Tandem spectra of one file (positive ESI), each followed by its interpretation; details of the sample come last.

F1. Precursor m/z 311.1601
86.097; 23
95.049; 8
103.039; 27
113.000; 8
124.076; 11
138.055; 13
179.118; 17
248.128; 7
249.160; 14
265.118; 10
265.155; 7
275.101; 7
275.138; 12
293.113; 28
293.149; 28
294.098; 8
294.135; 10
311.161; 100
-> Ion formula C15H23N2O5+; adduct and structure open. This ion alone may not settle the call. (p = 0.95). tR 167 s.
Assigned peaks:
  86.097 C5H12N+
  95.049 C6H7O+
  103.039 C4H7O3+
  124.076 C7H10NO+
  138.055 C7H8NO2+
  179.118 C10H15N2O+
  248.128 C14H18NO3+
  249.160 C14H21N2O2+
  265.118 C13H17N2O4+
  265.155 C14H21N2O3+
  293.149 C15H21N2O4+
  294.135 C15H20NO5+
  311.161 precursor

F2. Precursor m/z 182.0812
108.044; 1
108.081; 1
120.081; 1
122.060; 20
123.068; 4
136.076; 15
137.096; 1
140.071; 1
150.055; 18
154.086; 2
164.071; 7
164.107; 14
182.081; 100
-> C9H12NO3+; most likely C9H11NO3 as [M+H]+. No structure assigned. (p = 0.70). tR 181 s.
Assigned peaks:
  108.044 C6H6NO+
  108.081 C7H10N+
  120.081 C8H10N+
  122.060 C7H8NO+
  123.068 C7H9NO+•
  136.076 C8H10NO+
  140.071 C7H10NO2+
  150.055 C8H8NO2+
  154.086 C8H12NO2+
  164.071 C9H10NO2+
  182.081 precursor

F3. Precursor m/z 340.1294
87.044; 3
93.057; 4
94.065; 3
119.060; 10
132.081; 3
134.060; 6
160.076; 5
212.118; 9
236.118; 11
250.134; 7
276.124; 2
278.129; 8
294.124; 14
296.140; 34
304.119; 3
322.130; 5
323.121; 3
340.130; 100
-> C18H18N3O4+; most likely C18H17N3O4 as [M+H]+. No structure assigned. (p = 0.84). tR 187 s.
Assigned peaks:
  87.044 C4H7O2+
  93.057 C6H7N+•
  94.065 C6H8N+
  119.060 C7H7N2+
  132.081 C9H10N+
  134.060 C8H8NO+
  160.076 C10H10NO+
  212.118 C13H14N3+
  236.118 C15H14N3+
  250.134 C16H16N3+
  278.129 C17H16N3O+
  294.124 C17H16N3O2+
  296.140 C17H18N3O2+
  340.130 precursor

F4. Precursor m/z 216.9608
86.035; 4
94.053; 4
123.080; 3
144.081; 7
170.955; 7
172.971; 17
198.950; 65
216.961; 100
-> C6H6BrN2O2+; most likely C6H5BrN2O2 as [M+H]+. No structure assigned. (p = 0.98). tR 199 s.
Assigned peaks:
  170.955 C5H4BrN2+
  172.971 C5H6BrN2+
  198.950 C6H4BrN2O+
  216.961 precursor
Ranked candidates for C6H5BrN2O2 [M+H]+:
  O=C(O)C=Cc1[nH]cnc1Br (in silico): 0.18
  other: 0.82

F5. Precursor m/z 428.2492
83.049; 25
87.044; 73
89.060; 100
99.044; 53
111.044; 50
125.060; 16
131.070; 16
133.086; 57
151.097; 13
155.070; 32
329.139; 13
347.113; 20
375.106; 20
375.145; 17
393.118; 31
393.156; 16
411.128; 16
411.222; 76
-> C18H38NO10+; most likely C18H34O10 as [M+NH4]+. No structure assigned. (p = 0.96). tR 215 s.
Assigned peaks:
  83.049 C5H7O+
  87.044 C4H7O2+
  89.060 C4H9O2+
  99.044 C5H7O2+
  111.044 C6H7O2+
  125.060 C7H9O2+
  131.070 C6H11O3+
  133.086 C6H13O3+
  151.097 C6H15O4+
  155.070 C8H11O3+
  411.222 C18H35O10+

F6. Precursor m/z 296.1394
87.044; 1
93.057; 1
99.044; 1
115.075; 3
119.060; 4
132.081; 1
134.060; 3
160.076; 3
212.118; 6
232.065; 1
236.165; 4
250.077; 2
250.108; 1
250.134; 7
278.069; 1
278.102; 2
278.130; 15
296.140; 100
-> C17H18N3O2+; most likely C17H17N3O2 as [M+H]+. No structure assigned. (p = 0.83). tR 234 s.
Assigned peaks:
  87.044 C4H7O2+
  99.044 C5H7O2+
  115.075 C6H11O2+
  119.060 C7H7N2+
  132.081 C9H10N+
  134.060 C8H8NO+
  160.076 C10H10NO+
  212.118 C13H14N3+
  250.134 C16H16N3+
  278.130 C17H16N3O+
  296.140 precursor

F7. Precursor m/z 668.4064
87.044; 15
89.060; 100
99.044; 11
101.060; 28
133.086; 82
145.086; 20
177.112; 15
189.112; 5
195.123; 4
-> C28H62NO16+; most likely C28H58O16 as [M+NH4]+. No structure assigned. (p = 0.96). tR 251 s.
Assigned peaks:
  87.044 C4H7O2+
  89.060 C4H9O2+
  99.044 C5H7O2+
  101.060 C5H9O2+
  133.086 C6H13O3+
  145.086 C7H13O3+
  177.112 C8H17O4+
  189.112 C9H17O4+
  195.123 C8H19O5+

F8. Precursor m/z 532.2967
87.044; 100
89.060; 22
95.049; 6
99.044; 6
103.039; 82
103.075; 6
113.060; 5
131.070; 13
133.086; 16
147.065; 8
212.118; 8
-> C22H46NO13+; most likely C22H42O13 as [M+NH4]+. No structure assigned. Likely class: Carboxylic acids and derivatives. (p = 0.98). tR 251 s.
Assigned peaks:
  87.044 C4H7O2+
  89.060 C4H9O2+
  95.049 C6H7O+
  99.044 C5H7O2+
  103.039 C4H7O3+
  103.075 C5H11O2+
  113.060 C6H9O2+
  131.070 C6H11O3+
  133.086 C6H13O3+
  147.065 C6H11O4+
Ranked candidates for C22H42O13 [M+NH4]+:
  CC(=O)OCCOCCOCCOCCOCCOCCOCCOCCOCCOCC(=O)O: 0.43
  O=CCOCCOCCOCCOCCOCCOCCOCCOCCOCCOCC(=O)O: 0.11
  COC(=O)CCOCCOCCOCCOCCOCCOCCOCCOCCOCC(=O)O: 0.09
  other: 0.37

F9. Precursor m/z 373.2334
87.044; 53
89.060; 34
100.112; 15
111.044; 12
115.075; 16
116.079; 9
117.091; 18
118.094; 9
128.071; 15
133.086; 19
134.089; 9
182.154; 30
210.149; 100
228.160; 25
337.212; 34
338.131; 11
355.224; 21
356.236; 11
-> C18H33N2O6+; most likely C18H32N2O6 as [M+H]+. No structure assigned. (p = 0.92). tR 273 s.
Assigned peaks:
  87.044 C4H7O2+
  89.060 C4H9O2+
  100.112 C6H14N+
  111.044 C6H7O2+
  115.075 C6H11O2+
  117.091 C6H13O2+
  128.071 C6H10NO2+
  133.086 C6H13O3+
  182.154 C11H20NO+
  210.149 C12H20NO2+
  228.160 C12H22NO3+
  337.212 C18H29N2O4+
  355.224 C18H31N2O5+
Ranked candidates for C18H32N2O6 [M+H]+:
  O=C(O)CCCCC(=O)NCCCCCCNC(=O)CCCCC(=O)O: 0.23
  CC1(C)OC(=O)N(CCCCCCN2C(=O)OC(C)(C)C2(C)O)C1(C)O: 0.09
  other: 0.68

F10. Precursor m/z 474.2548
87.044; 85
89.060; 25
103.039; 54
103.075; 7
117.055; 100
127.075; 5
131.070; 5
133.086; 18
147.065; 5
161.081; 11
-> C19H40NO12+; most likely C19H36O12 as [M+NH4]+. No structure assigned. Likely class: Carboxylic acids and derivatives. (p = 0.94). tR 287 s.
Assigned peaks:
  87.044 C4H7O2+
  89.060 C4H9O2+
  103.039 C4H7O3+
  103.075 C5H11O2+
  117.055 C5H9O3+
  127.075 C7H11O2+
  131.070 C6H11O3+
  133.086 C6H13O3+
  147.065 C6H11O4+
  161.081 C7H13O4+
Ranked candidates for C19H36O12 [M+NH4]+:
  COC(=O)COCCOCCOCCOCCOCCOCCOCCOCC(=O)O: 0.46
  other: 0.54

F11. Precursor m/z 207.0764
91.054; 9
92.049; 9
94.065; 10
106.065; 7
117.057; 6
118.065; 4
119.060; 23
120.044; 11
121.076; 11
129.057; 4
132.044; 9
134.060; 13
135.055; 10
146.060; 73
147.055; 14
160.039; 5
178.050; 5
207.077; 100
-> C10H11N2O3+; most likely C10H10N2O3 as [M+H]+. No structure assigned. (p = 0.86). tR 315 s.
Assigned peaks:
  91.054 C7H7+
  92.049 C6H6N+
  94.065 C6H8N+
  106.065 C7H8N+
  118.065 C8H8N+
  119.060 C7H7N2+
  120.044 C7H6NO+
  121.076 C7H9N2+
  132.044 C8H6NO+
  134.060 C8H8NO+
  135.055 C7H7N2O+
  146.060 C9H8NO+
  147.055 C8H7N2O+
  160.039 C9H6NO2+
  178.050 C9H8NO3+
  207.077 precursor

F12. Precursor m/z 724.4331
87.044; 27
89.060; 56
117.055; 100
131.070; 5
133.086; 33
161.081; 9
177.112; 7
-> C31H66NO17+; most likely C31H62O17 as [M+NH4]+. No structure assigned. Likely class: Carboxylic acids and derivatives. (p = 0.96). tR 334 s.
Assigned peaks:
  87.044 C4H7O2+
  89.060 C4H9O2+
  117.055 C5H9O3+
  131.070 C6H11O3+
  133.086 C6H13O3+
  161.081 C7H13O4+
  177.112 C8H17O4+
Ranked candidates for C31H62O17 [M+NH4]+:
  COC(=O)COCCOCCOCCOCCOCCOCCOCCOCCOCCOCCOCCOCCOCCOCCO: 0.44
  O=C(O)CCOCCOCCOCCOCCOCCOCCOCCOCCOCCOCCOCCOCCOCCOCCO: 0.09
  other: 0.47

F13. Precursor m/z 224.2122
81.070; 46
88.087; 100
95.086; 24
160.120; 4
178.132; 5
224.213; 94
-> C13H26N3+; most likely C13H25N3 as [M+H]+. No structure assigned. (p = 0.91). tR 423 s.
Assigned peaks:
  81.070 C6H9+
  88.087 C3H10N3+
  95.086 C7H11+
  224.213 precursor

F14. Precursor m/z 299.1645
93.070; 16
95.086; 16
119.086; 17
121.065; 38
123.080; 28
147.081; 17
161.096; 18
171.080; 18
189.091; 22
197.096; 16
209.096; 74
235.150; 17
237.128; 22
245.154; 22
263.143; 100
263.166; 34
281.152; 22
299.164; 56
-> Ion formula C19H23O3+; adduct and structure open. (p = 1.00). tR 428 s.
Assigned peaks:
  93.070 C7H9+
  95.086 C7H11+
  119.086 C9H11+
  121.065 C8H9O+
  123.080 C8H11O+
  147.081 C10H11O+
  161.096 C11H13O+
  171.080 C12H11O+
  189.091 C12H13O2+
  197.096 C14H13O+
  209.096 C15H13O+
  237.128 C17H17O+
  245.154 C16H21O2+
  263.143 C19H19O+
  299.164 precursor

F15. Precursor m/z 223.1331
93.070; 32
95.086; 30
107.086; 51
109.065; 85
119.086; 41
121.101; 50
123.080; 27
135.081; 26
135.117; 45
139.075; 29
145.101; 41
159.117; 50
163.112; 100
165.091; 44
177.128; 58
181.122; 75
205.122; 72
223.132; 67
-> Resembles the [M+H]+ spectrum of Terrecyclic Acid (C=C1C(=O)CC2C3CCC(C(=O)O)C12CC3(C)C, m/z 249.1485); the precursor differs by -C2H2. Formula C13H18O3, [M+H]+. The scaffold is a hypothesis. tR 432 s.
Assigned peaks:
  93.070 C7H9+
  95.086 C7H11+
  107.086 C8H11+
  109.065 C7H9O+
  119.086 C9H11+
  121.101 C9H13+
  123.080 C8H11O+
  135.081 C9H11O+
  135.117 C10H15+
  139.075 C8H11O2+
  145.101 C11H13+
  159.117 C12H15+
  163.112 C11H15O+
  165.091 C10H13O2+
  177.128 C12H17O+
  181.122 C11H17O2+
  205.122 C13H17O2+
  223.132 precursor

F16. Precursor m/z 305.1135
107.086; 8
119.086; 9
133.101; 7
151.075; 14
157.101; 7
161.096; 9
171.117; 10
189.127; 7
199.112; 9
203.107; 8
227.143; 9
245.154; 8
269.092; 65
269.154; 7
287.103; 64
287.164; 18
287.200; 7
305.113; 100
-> Best ion formula, uncertain: C15H17N2O5+. (p = 0.61). tR 459 s.
Assigned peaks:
  107.086 C8H11+
  119.086 C9H11+
  133.101 C10H13+
  151.075 C9H11O2+
  157.101 C12H13+
  161.096 C11H13O+
  171.117 C13H15+
  189.127 C13H17O+
  199.112 C14H15O+
  203.107 C13H15O2+
  269.092 C15H13N2O3+
  287.103 C15H15N2O4+
  305.113 precursor

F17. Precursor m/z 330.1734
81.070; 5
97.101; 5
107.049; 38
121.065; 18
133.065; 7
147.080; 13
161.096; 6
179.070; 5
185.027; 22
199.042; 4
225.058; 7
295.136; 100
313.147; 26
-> Ion formula C16H28NO4S+; adduct and structure open. (p = 1.00). tR 460 s.
Assigned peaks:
  81.070 C6H9+
  97.101 C7H13+
  107.049 C7H7O+
  121.065 C8H9O+
  133.065 C9H9O+
  147.080 C10H11O+
  161.096 C11H13O+
  179.070 C10H11O3+
  185.027 C8H9O3S+
  199.042 C9H11O3S+
  295.136 C16H23O3S+
  313.147 C16H25O4S+

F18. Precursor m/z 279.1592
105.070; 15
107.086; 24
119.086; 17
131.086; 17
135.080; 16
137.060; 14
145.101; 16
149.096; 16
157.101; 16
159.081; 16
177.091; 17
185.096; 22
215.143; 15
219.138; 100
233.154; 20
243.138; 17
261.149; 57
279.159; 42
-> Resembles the [M+H-H2O]+ spectrum of Dihydroartemisinin (CC1CCC2C(C)C(O)OC3OC4(C)CCC1C32OO4, m/z 267.1591); the precursor differs by +C. That gives C16H23O4+. The link is tentative. tR 461 s.
Assigned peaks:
  105.070 C8H9+
  107.086 C8H11+
  119.086 C9H11+
  131.086 C10H11+
  135.080 C9H11O+
  145.101 C11H13+
  149.096 C10H13O+
  157.101 C12H13+
  159.081 C11H11O+
  185.096 C13H13O+
  215.143 C15H19O+
  219.138 C14H19O2+
  233.154 C15H21O2+
  243.138 C16H19O2+
  261.149 C16H21O3+
  279.159 precursor

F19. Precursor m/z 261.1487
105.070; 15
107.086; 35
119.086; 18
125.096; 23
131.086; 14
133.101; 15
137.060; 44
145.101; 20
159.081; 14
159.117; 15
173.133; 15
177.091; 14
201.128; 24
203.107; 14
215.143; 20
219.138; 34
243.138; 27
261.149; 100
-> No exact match. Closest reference: Dihydroartemisinin, CC1CCC2C(C)C(O)OC3OC4(C)CCC1C32OO4 ([M+H-2H2O]+ 249.1485), shifted by +12.0000 (+C). Ion formula C16H21O3+. Treat the relationship as a lead only. Possibly an in-source product of F18. tR 461 s.
Assigned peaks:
  105.070 C8H9+
  107.086 C8H11+
  119.086 C9H11+
  131.086 C10H11+
  133.101 C10H13+
  137.060 C8H9O2+
  145.101 C11H13+
  159.081 C11H11O+
  159.117 C12H15+
  173.133 C13H17+
  201.128 C14H17O+
  203.107 C13H15O2+
  215.143 C15H19O+
  243.138 C16H19O2+
  261.149 precursor

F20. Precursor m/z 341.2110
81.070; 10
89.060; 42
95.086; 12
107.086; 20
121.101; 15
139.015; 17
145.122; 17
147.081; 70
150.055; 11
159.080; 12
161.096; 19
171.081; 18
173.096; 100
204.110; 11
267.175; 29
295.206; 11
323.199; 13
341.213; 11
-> Ion formula C22H29O3+; adduct and structure open. Likely class: Steroids and steroid derivatives. (p = 1.00). tR 467 s.
Assigned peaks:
  81.070 C6H9+
  95.086 C7H11+
  107.086 C8H11+
  121.101 C9H13+
  145.122 C8H17O2+
  147.081 C10H11O+
  159.080 C11H11O+
  161.096 C11H13O+
  171.081 C12H11O+
  173.096 C12H13O+
  267.175 C19H23O+
  295.206 C21H27O+
  341.213 precursor

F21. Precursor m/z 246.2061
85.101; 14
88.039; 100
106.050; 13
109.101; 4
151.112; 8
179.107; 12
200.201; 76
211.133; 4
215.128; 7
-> C13H28NO3+; most likely C13H27NO3 as [M+H]+. No structure assigned. Likely class: Carboxylic acids and derivatives. (p = 0.99). tR 478 s.
Assigned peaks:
  85.101 C6H13+
  88.039 C3H6NO2+
  106.050 C3H8NO3+
  109.101 C8H13+
  151.112 C10H15O+
  200.201 C12H26NO+
Ranked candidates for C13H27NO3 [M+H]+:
  CCCCCCCCC(C)NC(CO)C(=O)O: 0.32
  2-amino-3-decoxypropanoic acid, CCCCCCCCCCOCC(N)C(=O)O: 0.26
  2-(decylamino)-3-hydroxypropanoic acid, CCCCCCCCCCNC(CO)C(=O)O: 0.03
  other: 0.39

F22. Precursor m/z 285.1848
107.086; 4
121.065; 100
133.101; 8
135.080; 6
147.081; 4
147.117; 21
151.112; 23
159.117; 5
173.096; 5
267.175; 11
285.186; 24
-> [M+H]+, C19H24O2, CC12C=CC(=O)C=C1CCC1C2CCC2(C)C(=O)CCC12, Androsta-1,4-Dien-3,17-Dione [level 2]. Compound class: Lipids and lipid-like molecules > Steroids and steroid derivatives. tR 505 s.
Assigned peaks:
  107.086 C8H11+
  121.065 C8H9O+
  133.101 C10H13+
  135.080 C9H11O+
  147.081 C10H11O+
  147.117 C11H15+
  151.112 C10H15O+
  159.117 C12H15+
  173.096 C12H13O+
  267.175 C19H23O+
  285.186 precursor

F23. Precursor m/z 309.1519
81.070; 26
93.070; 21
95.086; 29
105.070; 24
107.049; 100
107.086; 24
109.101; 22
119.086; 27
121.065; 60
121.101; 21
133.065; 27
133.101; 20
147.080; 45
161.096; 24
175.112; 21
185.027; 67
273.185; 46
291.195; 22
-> Ion formula C17H25O3S+; adduct and structure open. Possibly formed in the source. (p = 0.95). tR 506 s.
Assigned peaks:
  81.070 C6H9+
  93.070 C7H9+
  95.086 C7H11+
  105.070 C8H9+
  107.049 C7H7O+
  107.086 C8H11+
  109.101 C8H13+
  119.086 C9H11+
  121.065 C8H9O+
  121.101 C9H13+
  133.065 C9H9O+
  133.101 C10H13+
  147.080 C10H11O+
  161.096 C11H13O+
  175.112 C12H15O+
  185.027 C8H9O3S+

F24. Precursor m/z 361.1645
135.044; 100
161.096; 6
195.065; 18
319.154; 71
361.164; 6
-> Ion formula C20H25O6+; adduct and structure open. (p = 1.00). tR 527 s.
Assigned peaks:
  135.044 C8H7O2+
  161.096 C11H13O+
  195.065 C10H11O4+
  319.154 C18H23O5+
  361.164 precursor

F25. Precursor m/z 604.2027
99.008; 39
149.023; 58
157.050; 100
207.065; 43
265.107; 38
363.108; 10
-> C29H34NO13+; most likely C29H30O13 as [M+NH4]+. No structure assigned. Likely class: Carboxylic acids and derivatives. (p = 0.95). tR 551 s.
Assigned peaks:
  99.008 C4H3O3+
  149.023 C8H5O3+
  157.050 C7H9O4+
  207.065 C11H11O4+
  265.107 C14H17O5+
  363.108 C18H19O8+

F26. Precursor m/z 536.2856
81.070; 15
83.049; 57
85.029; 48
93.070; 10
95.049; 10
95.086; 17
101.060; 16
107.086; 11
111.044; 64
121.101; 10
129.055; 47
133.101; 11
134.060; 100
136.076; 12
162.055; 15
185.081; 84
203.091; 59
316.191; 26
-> Ion formula C28H42NO9+; adduct and structure open. (p = 0.92). tR 566 s.
Assigned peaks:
  81.070 C6H9+
  83.049 C5H7O+
  85.029 C4H5O2+
  93.070 C7H9+
  95.049 C6H7O+
  95.086 C7H11+
  101.060 C5H9O2+
  107.086 C8H11+
  111.044 C6H7O2+
  121.101 C9H13+
  129.055 C6H9O3+
  133.101 C10H13+
  134.060 C8H8NO+
  136.076 C8H10NO+
  162.055 C9H8NO2+
  185.081 C9H13O4+
  203.091 C9H15O5+
  316.191 C19H26NO3+

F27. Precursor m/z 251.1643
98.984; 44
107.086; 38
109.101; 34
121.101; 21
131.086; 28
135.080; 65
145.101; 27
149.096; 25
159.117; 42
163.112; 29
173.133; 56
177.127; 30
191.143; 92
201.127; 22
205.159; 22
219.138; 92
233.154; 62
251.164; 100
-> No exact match. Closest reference: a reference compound, CC(C(=O)O)=C1CCC2(C)CCC(=O)C(C)C2C1=O ([M+H]+ 265.1434), shifted by -13.9793 (+H2 -O). That gives C15H22O3 ([M+H]+). The formula is firmer than the structure. tR 569 s.
Assigned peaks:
  107.086 C8H11+
  109.101 C8H13+
  121.101 C9H13+
  131.086 C10H11+
  135.080 C9H11O+
  145.101 C11H13+
  149.096 C10H13O+
  159.117 C12H15+
  163.112 C11H15O+
  173.133 C13H17+
  177.127 C12H17O+
  191.143 C13H19O+
  201.127 C14H17O+
  205.159 C14H21O+
  219.138 C14H19O2+
  233.154 C15H21O2+
  251.164 precursor

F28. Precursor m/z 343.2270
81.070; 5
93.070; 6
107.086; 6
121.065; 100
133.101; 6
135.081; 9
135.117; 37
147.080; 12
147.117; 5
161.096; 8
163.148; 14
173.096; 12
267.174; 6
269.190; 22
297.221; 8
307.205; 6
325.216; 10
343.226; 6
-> C22H31O3+; most likely C22H30O3 as [M+H]+. No structure assigned. Likely class: Steroids and steroid derivatives. (p = 0.98). tR 570 s.
Assigned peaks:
  81.070 C6H9+
  93.070 C7H9+
  107.086 C8H11+
  121.065 C8H9O+
  133.101 C10H13+
  135.081 C9H11O+
  135.117 C10H15+
  147.080 C10H11O+
  147.117 C11H15+
  161.096 C11H13O+
  163.148 C12H19+
  173.096 C12H13O+
  267.174 C19H23O+
  269.190 C19H25O+
  297.221 C21H29O+
  307.205 C22H27O+
  325.216 C22H29O2+
  343.226 precursor
Ranked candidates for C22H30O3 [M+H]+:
  3-oxo-23,24-bisnorchola-1,4-dien-22-oate, CC(C(=O)O)C1CCC2C3CCC4=CC(=O)C=CC4(C)C3CCC12C: 0.34
  other: 0.66

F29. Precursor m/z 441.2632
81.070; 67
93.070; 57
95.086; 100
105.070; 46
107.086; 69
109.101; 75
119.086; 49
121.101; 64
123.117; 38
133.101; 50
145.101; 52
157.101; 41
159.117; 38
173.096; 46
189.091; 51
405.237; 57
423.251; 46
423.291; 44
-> Best ion formula, uncertain: C27H37O5+. (p = 0.82). tR 580 s.
Assigned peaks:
  81.070 C6H9+
  93.070 C7H9+
  95.086 C7H11+
  105.070 C8H9+
  107.086 C8H11+
  109.101 C8H13+
  119.086 C9H11+
  121.101 C9H13+
  123.117 C9H15+
  133.101 C10H13+
  145.101 C11H13+
  157.101 C12H13+
  159.117 C12H15+
  173.096 C12H13O+
  189.091 C12H13O2+

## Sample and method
Source given for the study: environmental samples
Acquired on: Q Exactive
Preparation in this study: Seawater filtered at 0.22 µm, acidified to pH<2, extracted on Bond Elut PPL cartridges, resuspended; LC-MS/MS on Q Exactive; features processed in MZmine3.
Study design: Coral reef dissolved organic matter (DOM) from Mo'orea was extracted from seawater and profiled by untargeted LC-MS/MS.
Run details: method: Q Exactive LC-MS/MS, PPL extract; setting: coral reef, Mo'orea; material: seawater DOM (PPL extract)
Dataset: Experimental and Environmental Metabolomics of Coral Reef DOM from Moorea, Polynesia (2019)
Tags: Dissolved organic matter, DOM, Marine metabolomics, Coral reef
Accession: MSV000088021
